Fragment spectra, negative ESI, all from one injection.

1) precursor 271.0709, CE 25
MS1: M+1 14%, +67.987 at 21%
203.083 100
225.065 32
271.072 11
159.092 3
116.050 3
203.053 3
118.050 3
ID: Composition C12H12N2NaO4-; not identified further. Class: Indoles and derivatives. This ion alone may not settle the call. Estimated probability 0.96. Retention time: 0.9 min.
Peak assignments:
  203.083: C11H11N2O2-
  225.065: C11H10N2NaO2-
  271.072: C12H12N2NaO4- (precursor)

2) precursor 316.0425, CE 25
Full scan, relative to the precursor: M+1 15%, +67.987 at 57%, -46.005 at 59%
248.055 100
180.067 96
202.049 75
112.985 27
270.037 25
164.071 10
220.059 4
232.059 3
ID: No annotation. Retention time: 0.9 min.

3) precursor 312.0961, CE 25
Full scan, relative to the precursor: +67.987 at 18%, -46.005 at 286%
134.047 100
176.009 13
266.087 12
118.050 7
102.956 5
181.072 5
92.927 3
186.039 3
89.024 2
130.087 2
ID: Composition C11H14N5O6-; not identified further. Class: Purine nucleosides. Estimated probability 1.00. Retention time: 0.9 min.

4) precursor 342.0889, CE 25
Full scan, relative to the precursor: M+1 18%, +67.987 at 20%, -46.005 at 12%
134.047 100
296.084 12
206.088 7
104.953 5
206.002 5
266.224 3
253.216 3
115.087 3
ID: Composition C12H16N5O5S-; not identified further. Estimated probability 0.98. Retention time: 0.9 min.
Peak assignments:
  296.084: C11H14N5O3S-

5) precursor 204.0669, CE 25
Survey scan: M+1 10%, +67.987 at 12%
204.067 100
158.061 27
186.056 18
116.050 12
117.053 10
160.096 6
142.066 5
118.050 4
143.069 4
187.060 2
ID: Composition C11H10NO3-; not identified further. Class: Indoles and derivatives. Estimated probability 0.92. Retention time: 0.9 min.
Peak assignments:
  116.050: C8H6N-
  142.066: C10H8N-
  158.061: C10H8NO-
  186.056: C11H8NO2-
  204.067: C11H10NO3- (precursor)

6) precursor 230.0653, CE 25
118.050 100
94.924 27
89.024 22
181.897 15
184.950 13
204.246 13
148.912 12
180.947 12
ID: Unknown. Retention time: 1.1 min.

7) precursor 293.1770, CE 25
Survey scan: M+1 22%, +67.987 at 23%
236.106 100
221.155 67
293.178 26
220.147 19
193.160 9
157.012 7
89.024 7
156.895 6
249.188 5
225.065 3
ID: Composition C17H25O4-; not identified further. Estimated probability 1.00. Retention time: 1.1 min.
Peak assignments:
  193.160: C13H21O-
  220.147: C14H20O2-•
  221.155: C14H21O2-
  236.106: C13H16O4-•
  293.178: C17H25O4- (precursor)

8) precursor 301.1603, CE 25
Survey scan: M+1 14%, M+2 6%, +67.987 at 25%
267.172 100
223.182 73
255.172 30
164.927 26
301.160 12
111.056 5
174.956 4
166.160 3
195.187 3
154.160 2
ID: C14H25N2O3S-; most likely C14H26N2O3S as [M-H]-. No structure assigned. Class: Carboxylic acids and derivatives. Estimated probability 0.96. Retention time: 1.1 min.
Peak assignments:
  111.056: C5H7N2O-
  223.182: C13H23N2O-
  255.172: C13H23N2O3-
  267.172: C14H23N2O3-
  301.160: C14H25N2O3S- (precursor)
Chance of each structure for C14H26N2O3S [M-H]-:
  2-[(2-octyl-1,3-thiazolidine-4-carbonyl)amino]acetic acid, CCCCCCCCC1NC(C(=O)NCC(=O)O)CS1, p=0.10
  something else, p=0.90

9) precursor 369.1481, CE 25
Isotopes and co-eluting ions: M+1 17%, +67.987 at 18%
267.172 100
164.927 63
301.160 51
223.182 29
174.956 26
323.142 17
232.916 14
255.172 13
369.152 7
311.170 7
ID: Composition C15H26N2NaO5S-; not identified further. Class: Carboxylic acids and derivatives. This ion alone may not settle the call. Estimated probability 0.94. Retention time: 1.1 min.
Peak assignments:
  223.182: C13H23N2O-
  255.172: C13H23N2O3-
  267.172: C14H23N2O3-
  301.160: C14H25N2O3S-
  323.142: C14H24N2NaO3S-

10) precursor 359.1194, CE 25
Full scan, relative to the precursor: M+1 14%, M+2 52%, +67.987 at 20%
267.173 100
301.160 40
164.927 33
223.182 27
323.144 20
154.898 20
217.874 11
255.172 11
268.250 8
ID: No annotation. Retention time: 1.1 min.

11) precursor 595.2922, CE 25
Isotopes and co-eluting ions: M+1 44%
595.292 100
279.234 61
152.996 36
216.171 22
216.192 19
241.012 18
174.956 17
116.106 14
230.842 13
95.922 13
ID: lysophosphatidylinositol; LPI 18:2; C27H49O12P; [M-H]-. Double-bond position and branching are not determined. Retention time: 1.3 min.
Peak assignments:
  152.996: C3H6O5P-
  241.012: C6H10O8P-
  279.234: C18H31O2-
  595.292: C27H48O12P- (precursor)

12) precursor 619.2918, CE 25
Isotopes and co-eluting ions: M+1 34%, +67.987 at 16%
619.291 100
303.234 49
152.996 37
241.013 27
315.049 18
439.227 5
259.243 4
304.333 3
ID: Level 3: LPI 20:4 | C29H49O12P | [M-H]-. Retention time: 1.3 min.
Peak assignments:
  152.996: C3H6O5P-
  241.013: C6H10O8P-
  259.243: C19H31-
  303.234: C20H31O2-
  315.049: C9H16O10P-
  439.227: C23H36O6P-
  619.291: C29H48O12P- (precursor)

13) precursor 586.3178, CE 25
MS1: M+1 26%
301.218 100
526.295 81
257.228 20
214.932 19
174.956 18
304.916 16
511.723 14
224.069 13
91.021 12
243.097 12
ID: [M+HCOO]- of LPC 20:5, C28H48NO7P (rule-based lipid annotation). Retention time: 1.3 min.
Peak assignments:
  224.069: C7H15NO5P-
  257.228: C19H29-
  301.218: C20H29O2-
  526.295: C27H45NO7P-

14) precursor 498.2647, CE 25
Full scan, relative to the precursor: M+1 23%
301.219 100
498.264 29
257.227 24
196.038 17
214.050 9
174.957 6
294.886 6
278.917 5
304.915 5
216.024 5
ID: Level 3: LPE 20:5 | C25H42NO7P | [M-H]-. Retention time: 1.3 min.
Peak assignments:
  196.038: C5H11NO5P-
  214.050: C5H13NO6P-
  257.227: C19H29-
  301.219: C20H29O2-
  498.264: C25H41NO7P- (precursor)

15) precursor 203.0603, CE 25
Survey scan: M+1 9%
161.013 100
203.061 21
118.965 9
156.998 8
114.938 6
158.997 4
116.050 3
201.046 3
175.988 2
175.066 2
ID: Unassigned. Retention time: 1.4 min.

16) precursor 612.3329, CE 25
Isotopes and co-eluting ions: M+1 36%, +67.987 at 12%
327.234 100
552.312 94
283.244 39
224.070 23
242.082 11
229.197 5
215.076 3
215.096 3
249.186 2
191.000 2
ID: [M+HCOO]- of LPC 22:6, C30H50NO7P (rule-based lipid annotation). Retention time: 1.4 min.
Peak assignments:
  224.070: C7H15NO5P-
  229.197: C17H25-
  242.082: C7H17NO6P-
  283.244: C21H31-
  327.234: C22H31O2-
  552.312: C29H47NO7P-

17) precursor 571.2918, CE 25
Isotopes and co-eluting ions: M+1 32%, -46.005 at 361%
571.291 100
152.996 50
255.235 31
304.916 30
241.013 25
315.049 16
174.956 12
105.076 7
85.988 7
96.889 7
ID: LPI 16:0, C25H49O12P, [M-H]-; lysophosphatidylinositol by its class-specific fragments. Retention time: 1.4 min.
Peak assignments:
  152.996: C3H6O5P-
  241.013: C6H10O8P-
  255.235: C16H31O2-
  315.049: C9H16O10P-
  571.291: C25H48O12P- (precursor)

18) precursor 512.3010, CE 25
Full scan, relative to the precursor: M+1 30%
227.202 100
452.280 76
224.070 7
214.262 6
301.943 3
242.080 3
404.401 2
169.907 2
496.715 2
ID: [M+HCOO]- of LPC 14:0, C22H46NO7P (rule-based lipid annotation). The spectrum gives chain length, not branching or attachment site. Retention time: 1.4 min.
Peak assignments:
  224.070: C7H15NO5P-
  227.202: C14H27O2-
  452.280: C21H43NO7P-

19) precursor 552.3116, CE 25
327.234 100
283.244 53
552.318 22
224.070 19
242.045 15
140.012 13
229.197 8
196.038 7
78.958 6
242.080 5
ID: C29H47NO7P-; most likely C29H48NO7P as [M-H]-. No structure assigned. Class: Glycerophospholipids. Estimated probability 0.95. Retention time: 1.5 min.
Peak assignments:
  78.958: O3P-
  140.012: C2H7NO4P-
  196.038: C5H11NO5P-
  224.070: C7H15NO5P-
  229.197: C17H25-
  242.045: C6H13NO7P-
  242.080: C7H17NO6P-
  283.244: C21H31-
  327.234: C22H31O2-
Chance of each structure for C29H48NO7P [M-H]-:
  CCC=CCC=CCC=CCC=CCC=CCC=CCCC(=O)OCC(O)COP(=O)(O)OCCN(C)C (in silico), p=0.13
  something else, p=0.87

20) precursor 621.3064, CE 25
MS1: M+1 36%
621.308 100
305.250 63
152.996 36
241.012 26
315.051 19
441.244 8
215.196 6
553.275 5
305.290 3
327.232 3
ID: LPI 20:3, C29H51O12P, [M-H]-; lysophosphatidylinositol by its class-specific fragments. Retention time: 1.5 min.
Peak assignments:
  152.996: C3H6O5P-
  241.012: C6H10O8P-
  305.250: C20H33O2-
  327.232: C15H36O5P-
  621.308: C29H50O12P- (precursor)

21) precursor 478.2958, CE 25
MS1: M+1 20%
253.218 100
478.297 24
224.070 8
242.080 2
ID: Composition C23H45NO7P-; not identified further. Class: Glycerophospholipids. Estimated probability 0.99. Retention time: 1.5 min.
Peak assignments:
  224.070: C7H15NO5P-
  253.218: C16H29O2-
  478.297: C23H45NO7P- (precursor)

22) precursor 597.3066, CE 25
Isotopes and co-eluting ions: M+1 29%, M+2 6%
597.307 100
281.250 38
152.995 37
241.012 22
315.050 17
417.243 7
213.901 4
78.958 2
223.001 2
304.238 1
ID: Fragments are those of a lysophosphatidylinositol. Mass fits LPI 18:1, C27H51O12P, as [M-H]-. Retention time: 1.5 min.
Peak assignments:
  152.995: C3H6O5P-
  223.001: C6H8O7P-
  241.012: C6H10O8P-
  281.250: C18H33O2-
  315.050: C9H16O10P-
  417.243: C21H38O6P-
  597.307: C27H50O12P- (precursor)

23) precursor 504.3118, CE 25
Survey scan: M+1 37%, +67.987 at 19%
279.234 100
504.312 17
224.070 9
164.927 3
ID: C25H47NO7P-; most likely C25H48NO7P as [M-H]-. No structure assigned. Class: Glycerophospholipids. Estimated probability 0.99. Retention time: 1.5 min.
Peak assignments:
  224.070: C7H15NO5P-
  279.234: C18H31O2-
  504.312: C25H47NO7P- (precursor)
Chance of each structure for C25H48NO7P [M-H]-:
  CCCCCC=CCC=CCCCCCCCC(=O)OC(CO)COP(=O)(O)OCCN(C)C, p=0.15
  CCCCCC=CCC=CCCCCCCCC(=O)OCC(O)COP(=O)(O)OCCN(C)C (in silico), p=0.14
  something else, p=0.71

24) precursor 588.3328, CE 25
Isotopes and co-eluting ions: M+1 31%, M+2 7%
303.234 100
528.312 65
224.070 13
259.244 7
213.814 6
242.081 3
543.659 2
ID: Fragments are those of a lysophosphatidylcholine. Mass fits LPC 20:4, C28H50NO7P, as [M+HCOO]-. Retention time: 1.5 min.
Peak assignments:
  224.070: C7H15NO5P-
  259.244: C19H31-
  303.234: C20H31O2-
  528.312: C27H47NO7P-

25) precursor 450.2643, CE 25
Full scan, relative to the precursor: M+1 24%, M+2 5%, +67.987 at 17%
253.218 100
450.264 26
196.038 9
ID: [M-H]- of LPE 16:1, C21H42NO7P (rule-based lipid annotation). Retention time: 1.6 min.
Peak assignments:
  196.038: C5H11NO5P-
  253.218: C16H29O2-
  450.264: C21H41NO7P- (precursor)

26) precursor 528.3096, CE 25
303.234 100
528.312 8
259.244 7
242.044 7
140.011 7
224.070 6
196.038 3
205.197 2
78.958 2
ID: C27H47NO7P-; most likely C27H48NO7P as [M-H]-. No structure assigned. Class: Glycerophospholipids. Estimated probability 0.98. Retention time: 1.6 min.
Peak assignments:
  224.070: C7H15NO5P-
  242.044: C6H13NO7P-
  259.244: C19H31-
  303.234: C20H31O2-
  528.312: C27H47NO7P- (precursor)

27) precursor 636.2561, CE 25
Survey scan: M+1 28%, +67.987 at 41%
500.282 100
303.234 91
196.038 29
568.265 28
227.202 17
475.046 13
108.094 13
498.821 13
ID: Ion C27H36F2N9O5S-; neutral C27H37F2N9O5S, RDBE 13; structure open. Retention time: 1.6 min.
Peak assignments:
  108.094: C3H11FN3-
  227.202: C14H27O2-

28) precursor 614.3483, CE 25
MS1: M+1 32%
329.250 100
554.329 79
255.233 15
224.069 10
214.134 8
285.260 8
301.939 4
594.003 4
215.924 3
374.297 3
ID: LPC 22:5, C30H52NO7P, [M+HCOO]-; lysophosphatidylcholine by its class-specific fragments. The chain is known only by its carbons and double bonds. Retention time: 1.6 min.
Peak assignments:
  224.069: C7H15NO5P-
  255.233: C16H31O2-
  285.260: C21H33-
  329.250: C22H33O2-

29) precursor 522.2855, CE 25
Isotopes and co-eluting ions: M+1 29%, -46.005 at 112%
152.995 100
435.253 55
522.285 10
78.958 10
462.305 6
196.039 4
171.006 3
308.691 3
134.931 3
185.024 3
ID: Composition C24H45NO9P-; not identified further. Class: Glycerophospholipids. Estimated probability 1.00. Retention time: 1.6 min.
Peak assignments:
  152.995: C3H6O5P-
  435.253: C21H40O7P-
  522.285: C24H45NO9P- (precursor)

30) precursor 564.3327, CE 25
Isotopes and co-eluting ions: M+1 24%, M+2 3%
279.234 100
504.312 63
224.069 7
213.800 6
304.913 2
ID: Level 3: LPC 18:2 | C26H50NO7P | [M+HCOO]-. The chain is known only by its carbons and double bonds. Retention time: 1.6 min.
Peak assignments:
  224.069: C7H15NO5P-
  279.234: C18H31O2-
  504.312: C25H47NO7P-

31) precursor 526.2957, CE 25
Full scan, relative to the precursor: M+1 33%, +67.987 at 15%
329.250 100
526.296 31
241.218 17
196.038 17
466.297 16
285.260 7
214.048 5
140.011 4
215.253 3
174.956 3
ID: Level 3: LPE 22:5 | C27H46NO7P | [M-H]-. Retention time: 1.6 min.
Peak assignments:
  196.038: C5H11NO5P-
  214.048: C5H13NO6P-
  241.218: C15H29O2-
  285.260: C21H33-
  329.250: C22H33O2-
  526.296: C27H45NO7P- (precursor)

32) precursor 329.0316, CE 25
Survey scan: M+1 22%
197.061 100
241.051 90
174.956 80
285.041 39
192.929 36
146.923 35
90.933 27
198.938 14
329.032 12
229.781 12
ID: C16H9O8-; most likely C16H10O8 as [M-H]-. No structure assigned. Class: Carboxylic acids and derivatives. Estimated probability 0.96. Retention time: 1.7 min.
Peak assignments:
  197.061: C13H9O2-
  241.051: C14H9O4-
  285.041: C15H9O6-
  329.032: C16H9O8- (precursor)
Chance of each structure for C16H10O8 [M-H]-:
  4-(3,4-dicarboxyphenyl)phthalic acid, O=C(O)c1ccc(-c2ccc(C(=O)O)c(C(=O)O)c2)cc1C(=O)O, p=0.35
  5-(3,5-dicarboxyphenyl)benzene-1,3-dicarboxylic acid, O=C(O)c1cc(C(=O)O)cc(-c2cc(C(=O)O)cc(C(=O)O)c2)c1, p=0.17
  4-(2,4-dicarboxyphenyl)benzene-1,3-dicarboxylic acid, O=C(O)c1ccc(-c2ccc(C(=O)O)cc2C(=O)O)c(C(=O)O)c1, p=0.04
  3-(3,4-dicarboxyphenyl)phthalic acid, O=C(O)c1ccc(-c2cccc(C(=O)O)c2C(=O)O)cc1C(=O)O, p=0.03
  2-(2,5-dicarboxyphenyl)terephthalic acid, O=C(O)c1ccc(C(=O)O)c(-c2cc(C(=O)O)ccc2C(=O)O)c1, p=0.03
  something else, p=0.38

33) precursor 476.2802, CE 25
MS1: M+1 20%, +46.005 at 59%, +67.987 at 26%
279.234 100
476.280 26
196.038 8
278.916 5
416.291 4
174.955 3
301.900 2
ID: LPE 18:2, C23H44NO7P, [M-H]-; lysophosphatidylethanolamine by its class-specific fragments. Retention time: 1.7 min.
Peak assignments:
  196.038: C5H11NO5P-
  279.234: C18H31O2-
  476.280: C23H43NO7P- (precursor)

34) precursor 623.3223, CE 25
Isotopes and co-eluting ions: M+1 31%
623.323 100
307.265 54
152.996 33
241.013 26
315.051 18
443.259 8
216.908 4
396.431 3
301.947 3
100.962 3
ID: lysophosphatidylinositol; LPI 20:2; C29H53O12P; [M-H]-. Retention time: 1.7 min.
Peak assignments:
  152.996: C3H6O5P-
  241.013: C6H10O8P-
  307.265: C20H35O2-
  315.051: C9H16O10P-
  443.259: C23H40O6P-
  623.323: C29H52O12P- (precursor)

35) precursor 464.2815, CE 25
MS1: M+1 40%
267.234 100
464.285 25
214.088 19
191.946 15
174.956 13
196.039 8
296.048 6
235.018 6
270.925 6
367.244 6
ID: Level 3: LPE 17:1 | C22H44NO7P | [M-H]-. Retention time: 1.7 min.
Peak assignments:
  196.039: C5H11NO5P-
  214.088: C13H12NO2-
  267.234: C17H31O2-
  464.285: C22H43NO7P- (precursor)

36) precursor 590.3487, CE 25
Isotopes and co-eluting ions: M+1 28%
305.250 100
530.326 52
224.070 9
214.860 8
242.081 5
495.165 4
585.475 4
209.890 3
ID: [M+HCOO]- of LPC 20:3, C28H52NO7P (rule-based lipid annotation). Retention time: 1.8 min.
Peak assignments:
  224.070: C7H15NO5P-
  242.081: C7H17NO6P-
  305.250: C20H33O2-
  530.326: C27H49NO7P-

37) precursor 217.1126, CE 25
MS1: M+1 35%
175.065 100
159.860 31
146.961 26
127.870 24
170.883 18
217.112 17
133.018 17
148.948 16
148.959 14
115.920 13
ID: No confident match or formula. Retention time: 1.8 min.

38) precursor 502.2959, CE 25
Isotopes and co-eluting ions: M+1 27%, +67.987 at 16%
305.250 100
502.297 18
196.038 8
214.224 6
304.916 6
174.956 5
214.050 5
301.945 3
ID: Lipid: LPE 20:3 (C25H46NO7P, [M-H]-). Retention time: 1.8 min.
Peak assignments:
  196.038: C5H11NO5P-
  214.050: C5H13NO6P-
  305.250: C20H33O2-
  502.297: C25H45NO7P- (precursor)

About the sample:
Organism: Homo sapiens
Mass spectrometer: ABI Sciex 6600 TripleTOF
Preparation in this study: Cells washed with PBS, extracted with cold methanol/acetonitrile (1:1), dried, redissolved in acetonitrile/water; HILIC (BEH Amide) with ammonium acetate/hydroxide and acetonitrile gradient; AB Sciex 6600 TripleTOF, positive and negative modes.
Material: Cultured cells
Genotype: circLARP2 knockout
Strain: PLC/PRF/5 (PLC) hepatocellular carcinoma cell line
Sample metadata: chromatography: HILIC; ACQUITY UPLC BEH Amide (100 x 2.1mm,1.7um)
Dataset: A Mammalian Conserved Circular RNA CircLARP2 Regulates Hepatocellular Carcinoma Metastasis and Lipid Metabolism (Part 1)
